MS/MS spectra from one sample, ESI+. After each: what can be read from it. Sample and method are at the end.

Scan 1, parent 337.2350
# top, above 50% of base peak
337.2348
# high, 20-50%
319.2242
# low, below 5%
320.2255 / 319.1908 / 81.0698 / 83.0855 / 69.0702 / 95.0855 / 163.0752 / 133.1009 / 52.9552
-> Likely formula C18H34O4 ([M+Na]+, ion C18H34NaO4+). Confidence 0.95. It comes off at 4.2 min.
Annotated peaks: m/z 69.0702 C5H9+; m/z 81.0698 C6H9+; m/z 83.0855 C6H11+; m/z 95.0855 C7H11+; m/z 133.1009 C10H13+; m/z 319.2242 C18H32NaO3+; m/z 337.2348 precursor

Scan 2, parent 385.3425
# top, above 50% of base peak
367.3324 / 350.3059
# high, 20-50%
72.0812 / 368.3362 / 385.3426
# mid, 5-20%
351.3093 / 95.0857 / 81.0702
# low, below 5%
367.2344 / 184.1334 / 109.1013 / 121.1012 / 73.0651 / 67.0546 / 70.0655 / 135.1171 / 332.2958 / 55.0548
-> Likely formula C22H44N2O3 ([M+H]+, ion C22H45N2O3+). Confidence 0.98. It comes off at 4.2 min.
Annotated peaks: m/z 72.0812 C4H10N+; m/z 81.0702 C6H9+; m/z 95.0857 C7H11+; m/z 109.1013 C8H13+; m/z 121.1012 C9H13+; m/z 184.1334 C10H18NO2+; m/z 350.3059 C22H40NO2+; m/z 367.3324 C22H43N2O2+; m/z 385.3426 precursor

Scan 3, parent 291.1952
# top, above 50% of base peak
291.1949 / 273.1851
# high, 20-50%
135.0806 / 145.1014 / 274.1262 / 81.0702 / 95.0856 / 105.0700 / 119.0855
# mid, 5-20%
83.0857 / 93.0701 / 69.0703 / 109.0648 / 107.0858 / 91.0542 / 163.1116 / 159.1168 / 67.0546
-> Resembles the [M+H-H2O]+ spectrum of FA 18:3;O2 (m/z 293.2111); the precursor differs by -H2. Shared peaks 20, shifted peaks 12. That gives C18H27O3+. The link is tentative. It comes off at 4.3 min.
Annotated peaks: m/z 67.0546 C5H7+; m/z 69.0703 C5H9+; m/z 81.0702 C6H9+; m/z 83.0857 C6H11+; m/z 91.0542 C7H7+; m/z 93.0701 C7H9+; m/z 95.0856 C7H11+; m/z 105.0700 C8H9+; m/z 107.0858 C8H11+; m/z 109.0648 C7H9O+; m/z 119.0855 C9H11+; m/z 135.0806 C9H11O+; m/z 145.1014 C11H13+; m/z 159.1168 C12H15+; m/z 163.1116 C11H15O+; m/z 273.1851 C18H25O2+; m/z 291.1949 precursor

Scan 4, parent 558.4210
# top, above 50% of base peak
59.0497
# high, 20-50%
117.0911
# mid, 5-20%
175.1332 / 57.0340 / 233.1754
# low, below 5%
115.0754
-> PPG (9), CC(O)COC(C)COC(C)COC(C)COC(C)COC(C)COC(C)COC(C)COC(C)CO; C27H56O10, [M+NH4]+. No standard was run. Class: Organooxygen compounds. Confidence 0.97. It comes off at 4.3 min.
Ranked candidates for C27H56O10 [M+NH4]+: PPG (9), CC(O)COC(C)COC(C)COC(C)COC(C)COC(C)COC(C)COC(C)COC(C)CO 97%; not listed 3%
Annotated peaks: m/z 57.0340 C3H5O+; m/z 59.0497 C3H7O+; m/z 117.0911 C6H13O2+; m/z 175.1332 C9H19O3+; m/z 233.1754 C12H25O4+

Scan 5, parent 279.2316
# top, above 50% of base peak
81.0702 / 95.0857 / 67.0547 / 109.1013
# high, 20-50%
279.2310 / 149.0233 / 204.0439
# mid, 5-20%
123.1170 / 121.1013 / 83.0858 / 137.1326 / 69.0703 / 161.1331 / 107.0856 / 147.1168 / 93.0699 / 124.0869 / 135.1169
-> The ion is C18H31O2+. Class: Fatty Acyls. Confidence 1.00. It comes off at 4.3 min.
Annotated peaks: m/z 67.0547 C5H7+; m/z 69.0703 C5H9+; m/z 81.0702 C6H9+; m/z 83.0858 C6H11+; m/z 93.0699 C7H9+; m/z 95.0857 C7H11+; m/z 107.0856 C8H11+; m/z 109.1013 C8H13+; m/z 121.1013 C9H13+; m/z 123.1170 C9H15+; m/z 135.1169 C10H15+; m/z 137.1326 C10H17+; m/z 147.1168 C11H15+; m/z 161.1331 C12H17+; m/z 279.2310 precursor

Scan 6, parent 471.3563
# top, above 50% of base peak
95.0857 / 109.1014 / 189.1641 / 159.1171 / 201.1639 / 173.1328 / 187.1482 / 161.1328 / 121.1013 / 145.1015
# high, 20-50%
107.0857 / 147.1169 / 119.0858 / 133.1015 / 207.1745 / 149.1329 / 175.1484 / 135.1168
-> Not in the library, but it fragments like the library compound (CC(CCCNc1ccc(O)cc1)C1CCC2C3CC(O)C4CC(O)CCC4(C)C3CCC12C) offset by +0.9952 = +N -CH. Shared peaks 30, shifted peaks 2. Likely C29H46N2O3, observed as [M+H]+. The formula is firmer than the structure. It comes off at 4.3 min.
Annotated peaks: m/z 95.0857 C7H11+; m/z 107.0857 C8H11+; m/z 109.1014 C8H13+; m/z 119.0858 C9H11+; m/z 121.1013 C9H13+; m/z 133.1015 C10H13+; m/z 135.1168 C10H15+; m/z 145.1015 C11H13+; m/z 147.1169 C11H15+; m/z 149.1329 C11H17+; m/z 159.1171 C12H15+; m/z 161.1328 C12H17+; m/z 173.1328 C13H17+; m/z 175.1484 C13H19+; m/z 187.1482 C14H19+; m/z 189.1641 C14H21+; m/z 201.1639 C15H21+

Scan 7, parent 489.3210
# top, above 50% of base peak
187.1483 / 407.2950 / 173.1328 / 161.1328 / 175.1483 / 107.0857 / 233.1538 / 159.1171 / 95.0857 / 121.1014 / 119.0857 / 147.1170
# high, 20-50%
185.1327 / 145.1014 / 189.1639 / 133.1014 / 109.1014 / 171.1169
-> Likely formula C29H44O6 ([M+H]+, ion C29H45O6+). Confidence 0.77. It comes off at 4.4 min.
Ranked candidates for C29H44O6 [M+H]+: CC1(C)CCC2(C(=O)O)CCC3=C(CCC4C3(C)CCC3C4(C)CC(O)C(O)C3(C)C(=O)O)C2C1 27%; not listed 73%
Annotated peaks: m/z 95.0857 C7H11+; m/z 107.0857 C8H11+; m/z 109.1014 C8H13+; m/z 119.0857 C9H11+; m/z 121.1014 C9H13+; m/z 133.1014 C10H13+; m/z 145.1014 C11H13+; m/z 147.1170 C11H15+; m/z 159.1171 C12H15+; m/z 161.1328 C12H17+; m/z 171.1169 C13H15+; m/z 173.1328 C13H17+; m/z 175.1483 C13H19+; m/z 185.1327 C14H17+; m/z 187.1483 C14H19+; m/z 189.1639 C14H21+; m/z 233.1538 C15H21O2+; m/z 407.2950 C28H39O2+

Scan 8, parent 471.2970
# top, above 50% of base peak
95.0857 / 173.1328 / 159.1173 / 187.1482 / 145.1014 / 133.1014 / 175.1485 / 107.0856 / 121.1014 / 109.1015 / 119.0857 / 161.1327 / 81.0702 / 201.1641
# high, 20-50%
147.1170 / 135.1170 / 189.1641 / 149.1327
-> Level 4: C25H42O8 | [M+H]+. It comes off at 4.4 min.
Annotated peaks: m/z 81.0702 C6H9+; m/z 95.0857 C7H11+; m/z 107.0856 C8H11+; m/z 109.1015 C8H13+; m/z 119.0857 C9H11+; m/z 121.1014 C9H13+; m/z 133.1014 C10H13+; m/z 135.1170 C10H15+; m/z 145.1014 C11H13+; m/z 147.1170 C11H15+; m/z 149.1327 C11H17+; m/z 159.1173 C12H15+; m/z 161.1327 C12H17+; m/z 173.1328 C13H17+; m/z 175.1485 C13H19+; m/z 187.1482 C14H19+; m/z 189.1641 C14H21+; m/z 201.1641 C15H21+

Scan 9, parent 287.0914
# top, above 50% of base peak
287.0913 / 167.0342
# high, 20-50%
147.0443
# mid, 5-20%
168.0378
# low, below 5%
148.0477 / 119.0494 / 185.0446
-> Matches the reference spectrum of Sakuranetin. Formula C16H14O5, ion [M+H]+, structure c1cc(O)ccc1C1CC(=O)c2c(O)cc(OC)cc2O1. Belongs to Phenylpropanoids and polyketides / Flavonoids. It comes off at 4.4 min.
Annotated peaks: m/z 119.0494 C8H7O+; m/z 147.0443 C9H7O2+; m/z 167.0342 C8H7O4+; m/z 287.0913 precursor

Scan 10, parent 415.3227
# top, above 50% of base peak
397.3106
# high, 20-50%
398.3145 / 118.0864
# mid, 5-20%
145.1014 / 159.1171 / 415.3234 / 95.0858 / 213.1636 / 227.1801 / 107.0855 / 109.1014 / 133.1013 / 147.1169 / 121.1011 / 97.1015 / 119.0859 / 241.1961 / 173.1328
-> The ion is C27H43O3+. Class: Steroids and steroid derivatives. Confidence 1.00. It comes off at 4.4 min.
Annotated peaks: m/z 95.0858 C7H11+; m/z 97.1015 C7H13+; m/z 107.0855 C8H11+; m/z 109.1014 C8H13+; m/z 119.0859 C9H11+; m/z 121.1011 C9H13+; m/z 133.1013 C10H13+; m/z 145.1014 C11H13+; m/z 147.1169 C11H15+; m/z 159.1171 C12H15+; m/z 173.1328 C13H17+; m/z 213.1636 C16H21+; m/z 227.1801 C17H23+; m/z 241.1961 C18H25+; m/z 397.3106 C27H41O2+; m/z 415.3234 precursor

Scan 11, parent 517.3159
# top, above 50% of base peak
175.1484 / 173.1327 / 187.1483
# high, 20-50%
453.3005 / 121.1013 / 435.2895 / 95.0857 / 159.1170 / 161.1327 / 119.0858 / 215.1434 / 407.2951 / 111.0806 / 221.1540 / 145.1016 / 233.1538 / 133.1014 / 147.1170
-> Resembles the [M+H]+ spectrum of ilexgeninA (CC1CCC2(C(=O)O)CCC3(C)C(=CCC4C5(C)CCC(O)C(C)(C(=O)O)C5CCC43C)C2C1(C)O, m/z 503.3367); the precursor differs by +O -H2. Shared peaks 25, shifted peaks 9. Formula C30H44O7, [M+H]+. Most simply CH2 oxidized to a carbonyl, position undetermined. The scaffold is a hypothesis. It comes off at 4.4 min.
Annotated peaks: m/z 95.0857 C7H11+; m/z 119.0858 C9H11+; m/z 121.1013 C9H13+; m/z 133.1014 C10H13+; m/z 145.1016 C11H13+; m/z 147.1170 C11H15+; m/z 159.1170 C12H15+; m/z 161.1327 C12H17+; m/z 173.1327 C13H17+; m/z 175.1484 C13H19+; m/z 187.1483 C14H19+; m/z 215.1434 C15H19O+; m/z 221.1540 C14H21O2+; m/z 233.1538 C15H21O2+; m/z 407.2951 C28H39O2+; m/z 435.2895 C29H39O3+; m/z 453.3005 C29H41O4+

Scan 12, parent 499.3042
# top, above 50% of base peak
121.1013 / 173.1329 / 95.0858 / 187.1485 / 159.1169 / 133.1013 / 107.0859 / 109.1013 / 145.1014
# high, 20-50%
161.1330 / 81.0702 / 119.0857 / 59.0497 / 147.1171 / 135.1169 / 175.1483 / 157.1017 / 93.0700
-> The ion is C30H43O6+. Class: Prenol lipids. Confidence 1.00. It comes off at 4.4 min.
Annotated peaks: m/z 59.0497 C3H7O+; m/z 81.0702 C6H9+; m/z 93.0700 C7H9+; m/z 95.0858 C7H11+; m/z 107.0859 C8H11+; m/z 109.1013 C8H13+; m/z 119.0857 C9H11+; m/z 121.1013 C9H13+; m/z 133.1013 C10H13+; m/z 135.1169 C10H15+; m/z 145.1014 C11H13+; m/z 147.1171 C11H15+; m/z 157.1017 C12H13+; m/z 159.1169 C12H15+; m/z 161.1330 C12H17+; m/z 173.1329 C13H17+; m/z 175.1483 C13H19+; m/z 187.1485 C14H19+

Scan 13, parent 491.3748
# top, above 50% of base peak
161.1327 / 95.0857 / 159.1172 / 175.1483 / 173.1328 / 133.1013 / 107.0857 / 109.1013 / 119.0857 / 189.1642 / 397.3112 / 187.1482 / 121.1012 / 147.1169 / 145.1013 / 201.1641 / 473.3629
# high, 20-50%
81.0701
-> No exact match. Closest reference: Panaxatriol, CC1(C)CCCC(C)(C2CCC3(C)C2C(O)CC2C4(C)CCC(O)C(C)(C)C4C(O)CC23C)O1 ([M+H]+ 477.3938), shifted by +13.9793 (+O -H2). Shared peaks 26, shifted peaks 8. Formula C30H50O5, [M+H]+. Treat the relationship as a lead only. It comes off at 4.4 min.
Annotated peaks: m/z 81.0701 C6H9+; m/z 95.0857 C7H11+; m/z 107.0857 C8H11+; m/z 109.1013 C8H13+; m/z 119.0857 C9H11+; m/z 121.1012 C9H13+; m/z 133.1013 C10H13+; m/z 145.1013 C11H13+; m/z 147.1169 C11H15+; m/z 159.1172 C12H15+; m/z 161.1327 C12H17+; m/z 173.1328 C13H17+; m/z 175.1483 C13H19+; m/z 187.1482 C14H19+; m/z 189.1642 C14H21+; m/z 201.1641 C15H21+; m/z 473.3629 C30H49O4+

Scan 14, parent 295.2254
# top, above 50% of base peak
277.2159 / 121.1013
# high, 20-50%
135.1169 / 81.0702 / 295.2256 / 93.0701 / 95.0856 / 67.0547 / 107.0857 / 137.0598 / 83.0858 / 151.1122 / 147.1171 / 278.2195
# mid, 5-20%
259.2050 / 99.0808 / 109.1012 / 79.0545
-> The ion is C18H31O3+. Confidence 1.00. It comes off at 4.4 min.
Annotated peaks: m/z 67.0547 C5H7+; m/z 79.0545 C6H7+; m/z 81.0702 C6H9+; m/z 83.0858 C6H11+; m/z 93.0701 C7H9+; m/z 95.0856 C7H11+; m/z 99.0808 C6H11O+; m/z 107.0857 C8H11+; m/z 109.1012 C8H13+; m/z 121.1013 C9H13+; m/z 135.1169 C10H15+; m/z 137.0598 C8H9O2+; m/z 147.1171 C11H15+; m/z 151.1122 C10H15O+; m/z 259.2050 C18H27O+; m/z 277.2159 C18H29O2+; m/z 295.2256 precursor

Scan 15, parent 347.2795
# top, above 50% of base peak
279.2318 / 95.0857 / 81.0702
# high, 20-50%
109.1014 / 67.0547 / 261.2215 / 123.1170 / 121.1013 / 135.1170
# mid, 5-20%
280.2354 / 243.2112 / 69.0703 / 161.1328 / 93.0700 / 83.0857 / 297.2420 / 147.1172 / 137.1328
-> Likely formula C19H38O5 ([M+H]+, ion C19H39O5+). Class: Fatty Acyls. Confidence 0.98. It comes off at 4.4 min.
Ranked candidates for C19H38O5 [M+H]+: methyl 9,10,18-trihydroxyoctadecanoate, COC(=O)CCCCCCCC(O)C(O)CCCCCCCCO 4%; 9,18-dihydroxy-10-methoxyoctadecanoic acid, COC(CCCCCCCCO)C(O)CCCCCCCC(=O)O 4%; 10,18-dihydroxy-9-methoxyoctadecanoic acid, COC(CCCCCCCC(=O)O)C(O)CCCCCCCCO 4%; not listed 88%
Annotated peaks: m/z 67.0547 C5H7+; m/z 69.0703 C5H9+; m/z 81.0702 C6H9+; m/z 83.0857 C6H11+; m/z 93.0700 C7H9+; m/z 95.0857 C7H11+; m/z 109.1014 C8H13+; m/z 121.1013 C9H13+; m/z 123.1170 C9H15+; m/z 135.1170 C10H15+; m/z 137.1328 C10H17+; m/z 147.1172 C11H15+; m/z 161.1328 C12H17+; m/z 243.2112 C18H27+; m/z 261.2215 C18H29O+; m/z 279.2318 C18H31O2+; m/z 297.2420 C18H33O3+

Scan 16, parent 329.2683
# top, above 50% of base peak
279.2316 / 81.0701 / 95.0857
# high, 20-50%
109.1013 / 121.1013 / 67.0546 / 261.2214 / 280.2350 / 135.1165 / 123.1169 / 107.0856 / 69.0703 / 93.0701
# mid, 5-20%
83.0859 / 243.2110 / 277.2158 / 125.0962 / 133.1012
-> Level 3: related to FA 18:1;O2, with +CH2 (+14.0157 Da). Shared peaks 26, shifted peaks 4. Formula C19H36O4, [M+H]+. The link is tentative. It comes off at 4.4 min.
Annotated peaks: m/z 67.0546 C5H7+; m/z 69.0703 C5H9+; m/z 81.0701 C6H9+; m/z 83.0859 C6H11+; m/z 93.0701 C7H9+; m/z 95.0857 C7H11+; m/z 107.0856 C8H11+; m/z 109.1013 C8H13+; m/z 121.1013 C9H13+; m/z 123.1169 C9H15+; m/z 125.0962 C8H13O+; m/z 133.1012 C10H13+; m/z 135.1165 C10H15+; m/z 261.2214 C18H29O+; m/z 279.2316 C18H31O2+

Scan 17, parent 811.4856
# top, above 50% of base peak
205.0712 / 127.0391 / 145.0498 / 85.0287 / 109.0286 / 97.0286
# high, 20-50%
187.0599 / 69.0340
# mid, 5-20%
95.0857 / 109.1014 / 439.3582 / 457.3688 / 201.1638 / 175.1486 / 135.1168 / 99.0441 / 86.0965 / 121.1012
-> Likely formula C43H70O14 ([M+H]+, ion C43H71O14+). Class: Prenol lipids. Confidence 0.99. It comes off at 4.4 min.
Annotated peaks: m/z 69.0340 C4H5O+; m/z 85.0287 C4H5O2+; m/z 95.0857 C7H11+; m/z 97.0286 C5H5O2+; m/z 99.0441 C5H7O2+; m/z 109.0286 C6H5O2+; m/z 109.1014 C8H13+; m/z 121.1012 C9H13+; m/z 127.0391 C6H7O3+; m/z 135.1168 C10H15+; m/z 145.0498 C6H9O4+; m/z 175.1486 C13H19+; m/z 187.0599 C8H11O5+; m/z 201.1638 C15H21+; m/z 205.0712 C8H13O6+; m/z 439.3582 C30H47O2+; m/z 457.3688 C30H49O3+

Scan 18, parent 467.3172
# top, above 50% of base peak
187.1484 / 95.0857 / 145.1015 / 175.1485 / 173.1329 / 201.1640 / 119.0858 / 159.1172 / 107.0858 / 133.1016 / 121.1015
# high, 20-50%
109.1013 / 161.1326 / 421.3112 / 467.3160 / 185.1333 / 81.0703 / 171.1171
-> Level 3: related to the [M+H-H2O]+ ion of Asiatic Acid, CC1CCC2(C(=O)O)CCC3(C)C(=CCC4C5(C)CC(O)C(O)C(C)(CO)C5CCC43C)C2C1C, with -H4 (-4.0313 Da). (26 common, 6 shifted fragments) Ion formula C30H43O4+. The formula is firmer than the structure. It comes off at 4.4 min.
Annotated peaks: m/z 81.0703 C6H9+; m/z 95.0857 C7H11+; m/z 107.0858 C8H11+; m/z 109.1013 C8H13+; m/z 119.0858 C9H11+; m/z 121.1015 C9H13+; m/z 133.1016 C10H13+; m/z 145.1015 C11H13+; m/z 159.1172 C12H15+; m/z 161.1326 C12H17+; m/z 171.1171 C13H15+; m/z 173.1329 C13H17+; m/z 175.1485 C13H19+; m/z 185.1333 C14H17+; m/z 187.1484 C14H19+; m/z 201.1640 C15H21+; m/z 421.3112 C29H41O2+; m/z 467.3160 precursor

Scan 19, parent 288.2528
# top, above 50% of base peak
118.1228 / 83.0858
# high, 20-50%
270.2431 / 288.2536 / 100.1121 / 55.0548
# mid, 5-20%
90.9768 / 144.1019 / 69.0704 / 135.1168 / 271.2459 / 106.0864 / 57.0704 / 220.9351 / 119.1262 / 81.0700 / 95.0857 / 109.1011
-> Likely formula C16H33NO3 ([M+H]+, ion C16H34NO3+). Class: Fatty Acyls. Confidence 0.97. It comes off at 4.5 min.
Annotated peaks: m/z 55.0548 C4H7+; m/z 57.0704 C4H9+; m/z 69.0704 C5H9+; m/z 81.0700 C6H9+; m/z 83.0858 C6H11+; m/z 95.0857 C7H11+; m/z 100.1121 C6H14N+; m/z 106.0864 C4H12NO2+; m/z 109.1011 C8H13+; m/z 118.1228 C6H16NO+; m/z 135.1168 C10H15+; m/z 144.1019 C7H14NO2+; m/z 270.2431 C16H32NO2+; m/z 288.2536 precursor

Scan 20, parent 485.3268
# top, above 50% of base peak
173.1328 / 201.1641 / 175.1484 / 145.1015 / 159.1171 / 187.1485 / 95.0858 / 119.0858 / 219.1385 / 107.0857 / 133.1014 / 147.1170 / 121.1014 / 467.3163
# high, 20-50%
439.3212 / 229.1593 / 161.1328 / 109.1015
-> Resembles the [M+H-H2O]+ spectrum of Asiatic Acid (CC1CCC2(C(=O)O)CCC3(C)C(=CCC4C5(C)CC(O)C(O)C(C)(CO)C5CCC43C)C2C1C, m/z 471.3469); the precursor differs by +O -H2. 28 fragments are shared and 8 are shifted. That gives C30H45O5+. Reads as CH2 oxidized to a carbonyl. The formula is firmer than the structure. It comes off at 4.5 min.
Annotated peaks: m/z 95.0858 C7H11+; m/z 107.0857 C8H11+; m/z 109.1015 C8H13+; m/z 119.0858 C9H11+; m/z 121.1014 C9H13+; m/z 133.1014 C10H13+; m/z 145.1015 C11H13+; m/z 147.1170 C11H15+; m/z 159.1171 C12H15+; m/z 161.1328 C12H17+; m/z 173.1328 C13H17+; m/z 175.1484 C13H19+; m/z 187.1485 C14H19+; m/z 201.1641 C15H21+; m/z 219.1385 C14H19O2+; m/z 229.1593 C16H21O+; m/z 439.3212 C29H43O3+; m/z 467.3163 C30H43O4+

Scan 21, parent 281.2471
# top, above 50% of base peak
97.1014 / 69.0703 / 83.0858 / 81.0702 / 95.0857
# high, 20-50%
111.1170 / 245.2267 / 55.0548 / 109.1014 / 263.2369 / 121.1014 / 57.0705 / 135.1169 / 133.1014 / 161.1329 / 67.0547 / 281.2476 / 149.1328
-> The ion is C18H33O2+. Class: Fatty Acyls. Confidence 1.00. It comes off at 4.5 min.
Annotated peaks: m/z 55.0548 C4H7+; m/z 57.0705 C4H9+; m/z 67.0547 C5H7+; m/z 69.0703 C5H9+; m/z 81.0702 C6H9+; m/z 83.0858 C6H11+; m/z 95.0857 C7H11+; m/z 97.1014 C7H13+; m/z 109.1014 C8H13+; m/z 111.1170 C8H15+; m/z 121.1014 C9H13+; m/z 133.1014 C10H13+; m/z 135.1169 C10H15+; m/z 149.1328 C11H17+; m/z 245.2267 C18H29+; m/z 263.2369 C18H31O+; m/z 281.2476 precursor

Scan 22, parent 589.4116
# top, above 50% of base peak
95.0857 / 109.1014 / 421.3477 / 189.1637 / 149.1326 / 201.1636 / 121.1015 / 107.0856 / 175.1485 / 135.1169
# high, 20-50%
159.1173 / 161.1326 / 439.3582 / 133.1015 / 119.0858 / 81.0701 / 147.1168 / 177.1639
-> The ion is C35H57O7+. Class: Prenol lipids. Confidence 1.00. It comes off at 4.5 min.
Annotated peaks: m/z 81.0701 C6H9+; m/z 95.0857 C7H11+; m/z 107.0856 C8H11+; m/z 109.1014 C8H13+; m/z 119.0858 C9H11+; m/z 121.1015 C9H13+; m/z 133.1015 C10H13+; m/z 135.1169 C10H15+; m/z 147.1168 C11H15+; m/z 149.1326 C11H17+; m/z 159.1173 C12H15+; m/z 161.1326 C12H17+; m/z 175.1485 C13H19+; m/z 177.1639 C13H21+; m/z 189.1637 C14H21+; m/z 201.1636 C15H21+; m/z 421.3477 C30H45O+; m/z 439.3582 C30H47O2+

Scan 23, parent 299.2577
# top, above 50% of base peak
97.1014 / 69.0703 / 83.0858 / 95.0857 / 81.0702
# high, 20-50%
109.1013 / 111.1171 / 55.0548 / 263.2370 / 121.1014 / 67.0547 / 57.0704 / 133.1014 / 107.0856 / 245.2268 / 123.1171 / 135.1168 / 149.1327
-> The ion is C18H35O3+. Confidence 1.00. It comes off at 4.5 min.
Annotated peaks: m/z 55.0548 C4H7+; m/z 57.0704 C4H9+; m/z 67.0547 C5H7+; m/z 69.0703 C5H9+; m/z 81.0702 C6H9+; m/z 83.0858 C6H11+; m/z 95.0857 C7H11+; m/z 97.1014 C7H13+; m/z 107.0856 C8H11+; m/z 109.1013 C8H13+; m/z 111.1171 C8H15+; m/z 121.1014 C9H13+; m/z 123.1171 C9H15+; m/z 133.1014 C10H13+; m/z 135.1168 C10H15+; m/z 149.1327 C11H17+; m/z 245.2268 C18H29+; m/z 263.2370 C18H31O+

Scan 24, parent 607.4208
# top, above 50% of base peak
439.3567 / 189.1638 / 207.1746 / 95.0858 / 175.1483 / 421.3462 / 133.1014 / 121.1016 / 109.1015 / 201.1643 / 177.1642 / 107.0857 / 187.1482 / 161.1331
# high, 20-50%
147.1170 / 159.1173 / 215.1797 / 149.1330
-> Likely formula C35H58O8 ([M+H]+, ion C35H59O8+). Class: Prenol lipids. Confidence 0.96. It comes off at 4.5 min.
Ranked candidates for C35H58O8 [M+H]+: CC1(C)CC2C3=CCC4C5(C)CCC(O)C(C)(CO)C5CCC4(C)C3(C)CCC2(C)C(OC2OCC(O)C(O)C2O)C1O 13%; CC1(C)CC2C3=CCC4C5(C)CCC(O)C(C)(CO)C5CCC4(C)C3(C)CCC2(C)C(O)C1OC1OCC(O)C(O)C1O 5%; not listed 82%
Annotated peaks: m/z 95.0858 C7H11+; m/z 107.0857 C8H11+; m/z 109.1015 C8H13+; m/z 121.1016 C9H13+; m/z 133.1014 C10H13+; m/z 147.1170 C11H15+; m/z 149.1330 C11H17+; m/z 159.1173 C12H15+; m/z 161.1331 C12H17+; m/z 175.1483 C13H19+; m/z 177.1642 C13H21+; m/z 187.1482 C14H19+; m/z 189.1638 C14H21+; m/z 201.1643 C15H21+; m/z 207.1746 C14H23O+; m/z 215.1797 C16H23+; m/z 439.3567 C30H47O2+

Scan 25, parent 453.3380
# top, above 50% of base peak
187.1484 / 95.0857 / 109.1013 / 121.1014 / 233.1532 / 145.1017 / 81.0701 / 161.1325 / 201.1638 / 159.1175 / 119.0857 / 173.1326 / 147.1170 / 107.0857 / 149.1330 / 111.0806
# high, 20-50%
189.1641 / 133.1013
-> The ion is C30H45O3+. Confidence 1.00. It comes off at 4.5 min.
Annotated peaks: m/z 81.0701 C6H9+; m/z 95.0857 C7H11+; m/z 107.0857 C8H11+; m/z 109.1013 C8H13+; m/z 111.0806 C7H11O+; m/z 119.0857 C9H11+; m/z 121.1014 C9H13+; m/z 133.1013 C10H13+; m/z 145.1017 C11H13+; m/z 147.1170 C11H15+; m/z 149.1330 C11H17+; m/z 159.1175 C12H15+; m/z 161.1325 C12H17+; m/z 173.1326 C13H17+; m/z 187.1484 C14H19+; m/z 189.1641 C14H21+; m/z 201.1638 C15H21+; m/z 233.1532 C15H21O2+

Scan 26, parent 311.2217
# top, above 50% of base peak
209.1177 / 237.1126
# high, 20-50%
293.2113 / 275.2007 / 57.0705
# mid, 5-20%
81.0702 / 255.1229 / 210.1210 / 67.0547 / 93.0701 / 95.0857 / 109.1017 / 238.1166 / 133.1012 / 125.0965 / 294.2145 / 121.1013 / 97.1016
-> The ion is C18H31O4+. Confidence 1.00. It comes off at 4.6 min.
Annotated peaks: m/z 57.0705 C4H9+; m/z 67.0547 C5H7+; m/z 81.0702 C6H9+; m/z 93.0701 C7H9+; m/z 95.0857 C7H11+; m/z 97.1016 C7H13+; m/z 109.1017 C8H13+; m/z 121.1013 C9H13+; m/z 125.0965 C8H13O+; m/z 133.1012 C10H13+; m/z 209.1177 C12H17O3+; m/z 275.2007 C18H27O2+; m/z 293.2113 C18H29O3+

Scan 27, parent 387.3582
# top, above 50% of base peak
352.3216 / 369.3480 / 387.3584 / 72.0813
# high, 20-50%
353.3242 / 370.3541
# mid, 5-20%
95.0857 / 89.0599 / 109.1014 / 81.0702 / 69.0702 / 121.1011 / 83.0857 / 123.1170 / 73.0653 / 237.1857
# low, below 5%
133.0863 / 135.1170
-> Likely formula C22H46N2O3 ([M+H]+, ion C22H47N2O3+). Confidence 0.97. It comes off at 4.6 min.
Ranked candidates for C22H46N2O3 [M+H]+: CCCCCCCCC(O)C(O)CCCCCCCC(=O)NCCCCN (in silico) 11%; not listed 89%
Annotated peaks: m/z 69.0702 C5H9+; m/z 72.0813 C4H10N+; m/z 73.0653 C4H9O+; m/z 81.0702 C6H9+; m/z 83.0857 C6H11+; m/z 95.0857 C7H11+; m/z 109.1014 C8H13+; m/z 121.1011 C9H13+; m/z 123.1170 C9H15+; m/z 352.3216 C22H42NO2+; m/z 369.3480 C22H45N2O2+; m/z 387.3584 precursor

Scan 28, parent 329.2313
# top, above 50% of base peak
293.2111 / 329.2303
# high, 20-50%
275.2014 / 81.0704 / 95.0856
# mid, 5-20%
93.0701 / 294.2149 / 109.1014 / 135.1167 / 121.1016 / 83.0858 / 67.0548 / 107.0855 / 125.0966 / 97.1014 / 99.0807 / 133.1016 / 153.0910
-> The ion is C18H33O5+. Class: Fatty Acyls. Confidence 1.00. It comes off at 4.6 min.
Annotated peaks: m/z 67.0548 C5H7+; m/z 81.0704 C6H9+; m/z 83.0858 C6H11+; m/z 93.0701 C7H9+; m/z 95.0856 C7H11+; m/z 97.1014 C7H13+; m/z 99.0807 C6H11O+; m/z 107.0855 C8H11+; m/z 109.1014 C8H13+; m/z 121.1016 C9H13+; m/z 125.0966 C8H13O+; m/z 133.1016 C10H13+; m/z 135.1167 C10H15+; m/z 153.0910 C9H13O2+; m/z 275.2014 C18H27O2+; m/z 293.2111 C18H29O3+; m/z 329.2303 precursor

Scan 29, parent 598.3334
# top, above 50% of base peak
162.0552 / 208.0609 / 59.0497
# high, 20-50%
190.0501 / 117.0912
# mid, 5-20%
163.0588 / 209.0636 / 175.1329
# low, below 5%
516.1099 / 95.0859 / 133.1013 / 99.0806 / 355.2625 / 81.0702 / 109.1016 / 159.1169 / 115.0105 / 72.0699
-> Unassigned. It comes off at 4.6 min.

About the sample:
Organism: Mus musculus
Acquired on: Q Exactive
Sample: material: feces; strain: C57BL/6N; method: C18 UHPLC, Q Exactive, positive mode
Project: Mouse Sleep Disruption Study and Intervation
Keywords: Sleep Disruption
